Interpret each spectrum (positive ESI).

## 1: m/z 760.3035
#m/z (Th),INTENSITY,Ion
81.0337,39,
85.0287,36,
107.0491,25,
145.0647,65,
167.0706,242,C9H11O3+
173.0600,467,C11H9O2+
180.0869,21,
181.0496,23,
181.0862,22,
187.0758,37,
190.0627,120,C11H10O3+•
191.0702,44,
203.0704,42,C12H11O3+
205.0863,999,C12H13O3+
206.0903,47,
209.0816,36,
217.0864,290,C13H13O3+
219.1015,24,C13H15O3+
235.0968,250,C13H15O4+
247.0974,61,C14H15O4+
265.1072,315,C14H17O5+
330.1099,61,
331.1156,31,
351.1252,26,
371.1497,31,C21H23O6+
383.1493,70,C22H23O6+
401.1606,88,C22H25O7+
447.3499,23,
Call: Eleutheroside E, C34H46O18, [M+NH4]+, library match (level 2). SMILES COc1cc(C2OCC3C(c4cc(OC)c(OC5OC(CO)C(O)C(O)C5O)c(OC)c4)OCC23)cc(OC)c1OC1OC(CO)C(O)C(O)C1O Isomers are not excluded. (Lignans, neolignans and related compounds / Lignan glycosides). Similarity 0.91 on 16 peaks. RT = 119 s

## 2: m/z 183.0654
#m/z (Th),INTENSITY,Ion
67.0547,36,C5H7+ (C4H4O4 lost)
72.9374,26,
81.0702,26,
95.0493,754,C6H7O+ (C3H4O3 lost)
95.0856,35,
96.0526,21,
105.0448,27,
113.9638,187,
117.9906,26,
119.0857,24,
123.0442,999,C7H7O2+ (C2H4O2 lost)
123.0805,72,
124.0476,35,
131.9744,88,
136.0013,20,
140.0470,251,C7H8O3+•
141.9588,30,
155.0705,331,C8H11O3+ (CO lost)
159.9692,37,
165.0913,22,
183.0658,89,C9H11O4+ (precursor)
Call: [M+H]+ of Syringaldehyde (C9H10O4); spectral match. COc1cc(C=O)cc(OC)c1O. (Phenols). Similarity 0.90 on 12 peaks. RT = 120 s

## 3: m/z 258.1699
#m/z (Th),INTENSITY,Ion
58.0658,190,C3H8N+
62.0606,145,C2H8NO+ (C11H16O3 lost)
69.0703,136,C5H9+ (C8H15NO4 lost)
70.0656,161,C4H8N+ (C9H16O4 lost)
71.0497,213,C4H7O+ (C9H17NO3 lost)
72.0812,89,C4H10N+ (C9H14O4 lost)
79.0546,166,C6H7+ (C7H17NO4 lost)
81.0700,315,C6H9+ (C7H15NO4 lost)
83.0495,157,C5H7O+ (C8H17NO3 lost)
84.0810,160,C5H10N+ (C8H14O4 lost)
86.0965,399,C5H12N+ (C8H12O4 lost)
93.0701,333,C7H9+ (C6H15NO4 lost)
95.0856,180,C7H11+ (C6H13NO4 lost)
111.0805,167,C7H11O+ (C6H13NO3 lost)
119.0858,165,C9H11+ (C4H13NO4 lost)
120.0810,168,C8H10N+ (C5H14O4 lost)
121.1015,353,C9H13+ (C4H11NO4 lost)
123.1169,544,C9H15+ (C4H9NO4 lost)
128.0708,999,C6H10NO2+ (C7H14O2 lost)
135.1176,103,C10H15+ (C3H9NO4 lost)
137.0964,242,C9H13O+ (C4H11NO3 lost)
139.1123,186,C9H15O+ (C4H9NO3 lost)
177.1277,514,C12H17O+ (CH7NO3 lost)
181.0863,160,C10H13O3+ (C3H11NO lost)
195.1382,646,C12H19O2+ (CH5NO2 lost)
223.1328,257,C13H19O3+ (H2O + NH3 lost)
231.0549,123,
258.1709,402,C13H24NO4+ (precursor)
Call: Ion formula C13H24NO4+; adduct and structure open. RT = 120 s

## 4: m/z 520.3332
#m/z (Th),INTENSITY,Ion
87.0442,81,C4H7O2+
89.0599,999,C4H9O2+ from *CCOCCO
90.0630,20,
107.0705,22,
131.0704,29,C6H11O3+
133.0861,662,C6H13O3+ from *CCOCCOCCO
134.0895,20,
177.1124,189,C8H17O4+ from *CCOCCOCCOCCO
221.1388,31,C10H21O5+ from *CCOCCOCCOCCOCCO
447.3466,23,
503.3072,56,C22H47O12+ (NH3 lost)
Call: Neutral formula C22H46O12 ([M+NH4]+); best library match undecaethylene glycol, SMILES OCCOCCOCCOCCOCCOCCOCCOCCOCCOCCOCCO. (Organic oxygen compounds / Organooxygen compounds). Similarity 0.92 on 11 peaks. RT = 123 s

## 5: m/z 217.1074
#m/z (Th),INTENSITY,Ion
55.0547,94,C4H7+ (C6H10O5 lost)
83.0494,175,C5H7O+ (C5H10O4 lost)
83.0858,23,
85.0650,32,
89.0235,28,
89.0599,159,C4H9O2+ (C6H8O3 lost)
101.0599,171,C5H9O2+ (C5H8O3 lost)
111.0442,660,C6H7O2+ (C4H10O3 lost)
112.0475,21,
125.0057,34,
127.0755,51,C7H11O2+ (C3H6O3 lost)
129.0547,221,C6H9O3+ (C4H8O2 lost)
155.0705,999,C8H11O3+ (C2H6O2 lost)
156.0739,47,
173.0811,897,C8H13O4+ (C2H4O lost)
174.0845,42,
199.0968,92,C10H15O4+ (H2O lost)
217.1074,628,C10H17O5+ (precursor)
Call: Ion formula C10H17O5+; adduct and structure open. RT = 123 s

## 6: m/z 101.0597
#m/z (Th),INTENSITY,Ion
56.9653,344,
59.0496,999,C3H7O+ (C2H2O lost)
59.0609,285,
60.0449,25,
69.0339,547,C4H5O+ (CH4O lost)
70.0129,34,
79.0181,197,
88.0233,85,
101.0599,58,C5H9O2+ (precursor)
Call: Ion formula C5H9O2+; adduct and structure open. RT = 124 s

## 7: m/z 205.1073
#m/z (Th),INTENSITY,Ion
59.0497,999,C3H7O+ (C6H10O4 lost)
69.0339,153,C4H5O+ (C5H12O4 lost)
87.0443,803,C4H7O2+ (C5H10O3 lost)
101.0599,689,C5H9O2+ (C4H8O3 lost)
105.0548,40,C4H9O3+ (C5H8O2 lost)
119.0705,365,C5H11O3+ (C4H6O2 lost)
Call: Ion C9H17O5+, likely [M+H]+ of C9H16O5; structure open. RT = 124 s.
Candidates for C9H16O5 [M+H]+, with the chance of each: 0.11 [(2R)-4-methoxy-4-oxobutan-2-yl] (3R)-3-hydroxybutanoate, COC(=O)CC(C)OC(=O)CC(C)O (in silico) | 0.89 other

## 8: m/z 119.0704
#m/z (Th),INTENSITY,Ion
59.0497,999,C3H7O+ (C2H4O2 lost)
59.0735,24,
69.0339,53,C4H5O+ (CH6O2 lost)
87.0442,234,C4H7O2+ (CH4O lost)
101.0599,67,C5H9O2+ (H2O lost)
Call: Ion formula C5H11O3+; adduct and structure open. RT = 124 s

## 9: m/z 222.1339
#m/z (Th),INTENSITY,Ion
59.0497,632,C3H7O+ (C6H13NO4 lost)
69.0339,128,C4H5O+ (C5H15NO4 lost)
87.0442,621,C4H7O2+ (C5H13NO3 lost)
93.0700,23,
101.0599,932,C5H9O2+ (C4H11NO3 lost)
102.0632,29,
105.0548,71,C4H9O3+ (C5H11NO2 lost)
119.0705,999,C5H11O3+ (C4H9NO2 lost)
120.0736,23,
120.0811,28,
135.1173,24,
137.0963,32,
155.0704,28,
173.0810,33,
177.1275,36,
205.1074,34,
Call: Ion C9H20NO5+, likely [M+NH4]+ of C9H16O5; structure open. RT = 124 s.
Candidates for C9H16O5 [M+NH4]+, with the chance of each: 0.15 [(2R)-4-methoxy-4-oxobutan-2-yl] (3R)-3-hydroxybutanoate, COC(=O)CC(C)OC(=O)CC(C)O (in silico) | 0.85 other

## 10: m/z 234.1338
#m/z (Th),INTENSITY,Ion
83.0493,33,
89.0598,61,C4H9O2+ (C6H11NO3 lost)
101.0598,47,C5H9O2+ (C5H11NO3 lost)
111.0442,244,C6H7O2+ (C4H13NO3 lost)
129.0548,82,C6H9O3+ (C4H11NO2 lost)
155.0705,382,C8H11O3+ (C2H9NO2 lost)
173.0811,535,C8H13O4+ (C2H7NO lost)
174.0843,22,
199.0968,75,C10H15O4+ (H2O + NH3 lost)
217.1075,999,C10H17O5+ (NH3 lost)
218.1109,54,
Call: Ion formula C10H20NO5+; adduct and structure open. RT = 125 s

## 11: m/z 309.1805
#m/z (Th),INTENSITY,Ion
86.0966,180,C5H12N+
91.0544,45,C7H7+
119.0494,59,C8H7O+ (C8H18N2O3 lost)
136.0760,999,C8H10NO+ (C8H15NO3 lost)
137.0794,34,
144.1021,28,C7H14NO2+ (C9H11NO2 lost)
146.1178,247,C7H16NO2+ (C9H9NO2 lost)
147.0442,45,C9H7O2+ (C7H18N2O2 lost)
152.0571,42,
249.1600,26,C14H21N2O2+ (C2H4O2 lost)
309.1783,40,C16H25N2O4+ (precursor)
Call: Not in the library, but it fragments like H-Tyr-Leu-OH (CC(C)CC(NC(=O)C(N)Cc1ccc(O)cc1)C(=O)O) offset by +14.0157 = +CH2. Ion C16H25N2O4+, neutral C16H24N2O4. Likely change: one more CH2 (methylated form or homolog). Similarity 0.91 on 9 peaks. RT = 125 s

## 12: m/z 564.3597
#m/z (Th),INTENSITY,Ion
87.0442,108,C4H7O2+
89.0599,999,C4H9O2+ from *CCOCCO
90.0631,22,
107.0705,22,
131.0705,36,C6H11O3+
133.0861,628,C6H13O3+ from *CCOCCOCCO
134.0893,22,
177.1124,174,C8H17O4+ from *CCOCCOCCOCCO
221.1390,26,C10H21O5+ from *CCOCCOCCOCCOCCO
447.3469,25,
547.3330,35,C24H51O13+ (NH3 lost)
Call: dodecaethylene glycol, C24H50O13, [M+NH4]+, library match (level 2). SMILES OCCOCCOCCOCCOCCOCCOCCOCCOCCOCCOCCOCCO. Compound class: Organic oxygen compounds / Organooxygen compounds. RT = 126 s

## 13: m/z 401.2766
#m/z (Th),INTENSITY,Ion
70.0655,202,C4H8N+
72.0811,805,C4H10N+
86.0966,999,C5H12N+
107.0494,68,C7H7O+
116.0707,185,C5H10NO2+
129.1022,136,C6H13N2O+
132.1022,66,C6H14NO2+
156.1385,83,C9H18NO+
157.0977,63,C7H13N2O2+
167.0703,182,C9H11O3+
171.1130,139,C8H15N2O2+
185.1650,248,C10H21N2O+
186.1129,71,C9H16NO3+
189.1241,66,C8H17N2O3+
207.0652,98,C11H11O4+ (C8H26N4O lost)
213.1603,129,C11H21N2O2+ (C8H16N2O3 lost)
215.1389,82,C10H19N2O3+ (C9H18N2O2 lost)
217.0863,112,C13H13O3+ (C6H24N4O2 lost)
225.1603,69,C12H21N2O2+ (C7H16N2O3 lost)
231.1704,68,C11H23N2O3+ (C8H14N2O2 lost)
245.1861,58,C12H25N2O3+ (C7H12N2O2 lost)
270.1822,110,C13H24N3O3+ (C6H13NO2 lost)
291.1011,66,
315.0861,98,
323.1268,57,
330.1100,169,
351.1223,58,
383.1495,183,
Call: Ion C19H37N4O5+, likely [M+H]+ of C19H36N4O5; structure open. Likely class: Polypeptides. RT = 129 s

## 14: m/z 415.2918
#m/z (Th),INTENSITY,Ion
69.0703,21,
70.0655,40,
72.0811,496,C4H10N+
81.0701,21,
86.0966,999,C5H12N+
87.0999,28,
89.0599,24,
132.1022,60,C6H14NO2+
143.1181,119,C7H15N2O+
157.1338,174,C8H17N2O+
167.0705,22,
171.1131,114,C8H15N2O2+
185.1288,314,C9H17N2O2+
185.1648,158,C10H21N2O+
186.1316,23,
189.1235,38,
199.1808,56,C11H23N2O+
203.1394,59,C9H19N2O3+
213.1597,91,C11H21N2O2+
227.1752,34,
231.1707,181,C11H23N2O3+ (C9H16N2O2 lost)
239.1759,46,C13H23N2O2+ (C7H16N2O3 lost)
243.1595,23,
245.1860,69,C12H25N2O3+ (C8H14N2O2 lost)
284.1969,71,C14H26N3O3+ (C6H13NO2 lost)
Call: Ion C20H39N4O5+, likely [M+H]+ of C20H38N4O5; structure open. Likely class: Polypeptides. RT = 129 s.
Candidates for C20H38N4O5 [M+H]+, with the chance of each: 0.07 CCC(C)C(NC(=O)C(NC(=O)C(NC(=O)C(C)N)C(C)CC)C(C)C)C(=O)O (in silico) | 0.03 CCC(C)C(NC(=O)C(C)N)C(=O)NC(C(=O)NC(CC(C)C)C(=O)O)C(C)C (in silico) | 0.90 other

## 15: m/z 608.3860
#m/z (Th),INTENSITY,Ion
73.0652,22,C4H9O+
86.0966,26,
87.0442,146,C4H7O2+
89.0599,999,C4H9O2+
107.0706,21,
117.0911,26,C6H13O2+
131.0706,39,
133.0862,629,C6H13O3+
175.0971,28,
177.1124,162,C8H17O4+
221.1388,25,C10H21O5+
591.3614,26,
Call: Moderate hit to HO-PEG13-OH, OCCOCCOCCOCCOCCOCCOCCOCCOCCOCCOCCOCCOCCO; C26H54O14 as [M+NH4]+. The formula is firmer than the structure. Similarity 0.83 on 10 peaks. RT = 130 s

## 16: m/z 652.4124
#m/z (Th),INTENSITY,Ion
87.0442,157,C4H7O2+
89.0599,999,C4H9O2+
90.0631,23,
107.0704,20,
131.0706,49,C6H11O3+
133.0861,622,C6H13O3+
175.0973,27,C8H15O4+
177.1124,172,C8H17O4+
221.1384,30,C10H21O5+
447.3482,29,
Call: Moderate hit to HO-PEG14-OH, OCCOCCOCCOCCOCCOCCOCCOCCOCCOCCOCCOCCOCCOCCO; C28H58O15 as [M+NH4]+. The formula is firmer than the structure. RT = 133 s

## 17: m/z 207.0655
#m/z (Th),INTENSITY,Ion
69.0703,42,
84.9599,378,
91.0544,304,C7H7+ (C4H4O4 lost)
95.0493,34,
102.9705,68,
109.0649,46,C7H9O+ (C4H2O3 lost)
119.0493,647,C8H7O+ (C3H4O3 lost)
123.0807,37,
125.9864,53,
133.0651,36,
136.0522,35,
143.9971,133,
147.0442,672,C9H7O2+ (C2H4O2 lost)
147.1170,41,
149.0602,49,C9H9O2+ (C2H2O2 lost)
149.0967,70,
151.0758,81,C9H11O2+ (C2O2 lost)
157.0401,77,
161.0996,403,
162.1030,72,
164.0469,106,C9H8O3+•
165.1271,33,
175.0392,999,C10H7O3+ (CH4O lost)
176.0425,65,
179.0705,194,C10H11O3+ (CO lost)
189.0909,33,
192.0423,90,
207.0655,667,C11H11O4+ (precursor)
Call: Ion formula C11H11O4+; adduct and structure open. Likely class: Cinnamic acids and derivatives. RT = 133 s

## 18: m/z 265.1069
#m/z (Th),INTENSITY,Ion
67.0546,292,C5H7+ (C9H10O5 lost)
71.0495,53,C4H7O+ (C10H10O4 lost)
81.0702,62,C6H9+ (C8H8O5 lost)
83.0860,42,C6H11+ (C8H6O5 lost)
91.0545,53,C7H7+ (C7H10O5 lost)
93.0703,52,C7H9+ (C7H8O5 lost)
95.0855,82,C7H11+ (C7H6O5 lost)
99.0444,54,C5H7O2+ (C9H10O3 lost)
109.1013,666,C8H13+ (C6H4O5 lost)
110.1047,145,
117.0699,154,C9H9+ (C5H8O5 lost)
119.0858,103,C9H11+ (C5H6O5 lost)
137.0964,59,C9H13O+ (C5H4O4 lost)
145.0650,458,C10H9O+ (C4H8O4 lost)
155.1068,170,
173.0601,999,C11H9O2+ (C3H8O3 lost)
173.1175,370,
174.0636,56,
174.1208,97,
187.0763,43,C12H11O2+ (C2H6O3 lost)
190.0625,242,C11H10O3+•
203.0701,158,C12H11O3+ (C2H6O2 lost)
205.0862,743,C12H13O3+ (C2H4O2 lost)
207.1008,44,C12H15O3+ (C2H2O2 lost)
217.0863,552,C13H13O3+ (CH4O2 lost)
229.1437,565,
230.1474,211,
247.1330,67,
Call: Ion formula C14H17O5+; adduct and structure open. RT = 136 s

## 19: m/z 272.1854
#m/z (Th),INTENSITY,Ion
57.0705,40,
58.0656,50,C3H8N+
67.0546,63,C5H7+
81.0701,338,C6H9+ (C8H17NO4 lost)
84.0810,92,C5H10N+ (C9H16O4 lost)
86.0967,51,C5H12N+ (C9H14O4 lost)
95.0857,78,C7H11+ (C7H15NO4 lost)
115.0391,192,C5H7O3+ (C9H19NO lost)
121.1014,41,C9H13+ (C5H13NO4 lost)
123.1170,999,C9H15+ (C5H11NO4 lost)
124.1209,35,
128.0713,21,
133.0497,81,C5H9O4+ (C9H17N lost)
133.1018,24,
272.1828,91,C14H26NO4+ (precursor)
Call: Ion formula C14H26NO4+; adduct and structure open. RT = 137 s

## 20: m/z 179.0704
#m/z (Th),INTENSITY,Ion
55.0184,254,C3H3O+ (C7H8O2 lost)
73.0288,31,
91.0543,114,C7H7+ benzyl/tropylium
95.0492,31,C6H7O+ (C4H4O2 lost)
105.0701,154,C8H9+ (C2H2O3 lost)
115.0542,29,C9H7+ (CH2O2 + H2O lost)
119.0493,329,C8H7O+ (C2H4O2 lost)
123.0443,26,C7H7O2+ from *c1ccc(O)c(OC)c1
133.0650,219,C9H9O+ (CH2O2 lost)
136.0524,26,
137.0602,23,C8H9O2+ (C2H2O lost)
146.0366,41,
147.0443,999,C9H7O2+ coumaroyl acylium
148.0474,45,
161.0600,615,C10H9O2+ (H2O lost)
162.0633,31,
179.0706,606,C10H11O3+ (precursor)
Call: Neutral formula C10H10O3 ([M+H]+); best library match Coniferyl aldehyde, SMILES COc1cc(C=CC=O)ccc1O. Compound class: Phenols. RT = 138 s

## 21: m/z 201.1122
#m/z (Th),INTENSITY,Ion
55.0548,291,C4H7+ (C6H10O4 lost)
59.0496,47,C3H7O+ (C7H10O3 lost)
69.0703,97,C5H9+ (C5H8O4 lost)
81.0701,105,C6H9+ (C4H8O4 lost)
83.0494,999,C5H7O+ (C5H10O3 lost)
85.0649,63,C5H9O+ (C5H8O3 lost)
86.0966,53,
95.0856,61,C7H11+ (C3H6O4 lost)
101.0598,370,C5H9O2+ (C5H8O2 lost)
105.0702,24,
107.0858,22,
109.1011,54,C8H13+ (C2H4O4 lost)
123.0806,63,C8H11O+ (C2H6O3 lost)
128.9507,73,
133.1012,24,
137.0962,25,
142.0863,45,
146.9614,44,
151.0753,39,
154.1234,20,
159.0921,22,
161.0997,148,
197.0132,21,
Call: Ion formula C10H17O4+; adduct and structure open. RT = 139 s

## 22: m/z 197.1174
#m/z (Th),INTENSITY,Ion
67.0547,45,C5H7+ (C6H10O3 lost)
71.0131,579,C3H3O2+ (C8H14O lost)
71.0495,43,C4H7O+ (C7H10O2 lost)
74.9313,56,
81.0702,44,C6H9+ (C5H8O3 lost)
83.0857,91,C6H11+ (C5H6O3 lost)
85.1014,88,C6H13+ (C5H4O3 lost)
91.0544,45,C7H7+ (C4H10O3 lost)
93.0699,58,C7H9+ (C4H8O3 lost)
95.0856,83,C7H11+ (C4H6O3 lost)
97.0650,42,C6H9O+ (C5H8O2 lost)
107.0857,175,C8H11+ (C3H6O3 lost)
109.1014,322,C8H13+ (C3H4O3 lost)
111.0807,72,C7H11O+ (C4H6O2 lost)
115.9575,39,
119.0857,57,C9H11+ (C2H6O3 lost)
125.0963,169,C8H13O+ (C3H4O2 lost)
127.1119,41,C8H15O+ (C3H2O2 lost)
133.1012,43,C10H13+ (CH2O2 + H2O lost)
133.9684,47,
137.0600,40,C8H9O2+ (C3H8O lost)
137.0963,79,C9H13O+ (C2H4O2 lost)
139.0757,65,C8H11O2+ (C3H6O lost)
155.1069,999,C9H15O2+ (C2H2O lost)
156.1105,38,
175.0277,91,
179.1064,73,C11H15O2+ (H2O lost)
197.1175,434,C11H17O3+ (precursor)
Call: Ion formula C11H17O3+; adduct and structure open. RT = 141 s

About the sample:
Source given for the study: environmental samples
Mass spectrometer: Q Exactive
Study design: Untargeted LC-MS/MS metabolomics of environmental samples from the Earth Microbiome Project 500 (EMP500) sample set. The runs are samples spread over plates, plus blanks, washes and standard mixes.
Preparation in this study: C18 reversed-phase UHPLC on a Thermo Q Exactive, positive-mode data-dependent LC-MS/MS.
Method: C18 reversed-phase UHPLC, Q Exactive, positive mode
Project: EMP 500 Metabolomics
Keywords: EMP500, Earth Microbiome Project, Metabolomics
